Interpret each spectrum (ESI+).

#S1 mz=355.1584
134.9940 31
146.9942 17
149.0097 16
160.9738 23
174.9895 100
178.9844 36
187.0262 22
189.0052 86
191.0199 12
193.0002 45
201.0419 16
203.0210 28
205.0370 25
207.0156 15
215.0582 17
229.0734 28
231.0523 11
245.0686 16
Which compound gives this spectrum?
Unknown. Elutes at 10.2 min.

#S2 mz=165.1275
55.0541 25 C4H7+
66.0336 8
67.0540 92 C5H7+ (C6H10O lost)
69.0694 8 C5H9+ (C6H8O lost)
79.0539 40 C6H7+ (C5H10O lost)
81.0696 100 C6H9+ (C5H8O lost)
83.0601 11
91.0540 36 C7H7+ (C4H10O lost)
93.0697 24 C7H9+ (C4H8O lost)
95.0854 49 C7H11+ (C4H6O lost)
105.0696 34 C8H9+ (C3H8O lost)
107.0853 8 C8H11+ (C3H6O lost)
109.1010 21 C8H13+ (C3H4O lost)
119.0855 28 C9H11+ (C2H6O lost)
121.1011 19 C9H13+ (C2H4O lost)
124.0868 19
147.1165 21 C11H15+ (H2O lost)
165.1278 22 C11H17O+ precursor
What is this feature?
The ion is C11H17O+. Class: Organooxygen compounds. Confidence 1.00. Elutes at 10.2 min.

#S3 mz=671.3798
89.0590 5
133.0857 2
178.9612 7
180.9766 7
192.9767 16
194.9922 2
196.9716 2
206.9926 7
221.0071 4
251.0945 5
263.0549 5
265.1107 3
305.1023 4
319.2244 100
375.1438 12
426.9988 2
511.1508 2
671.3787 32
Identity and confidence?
Unassigned. Elutes at 10.2 min.

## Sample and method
Species: Amycolatopsis japonicum
Acquired on: Orbitrap ID-X
Study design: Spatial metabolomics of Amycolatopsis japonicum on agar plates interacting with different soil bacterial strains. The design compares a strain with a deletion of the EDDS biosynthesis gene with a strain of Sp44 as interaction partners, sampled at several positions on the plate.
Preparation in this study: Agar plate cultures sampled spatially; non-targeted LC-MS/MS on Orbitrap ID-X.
Setting: agar plate
Genotype: EDDS gene deletion mutant
Dataset: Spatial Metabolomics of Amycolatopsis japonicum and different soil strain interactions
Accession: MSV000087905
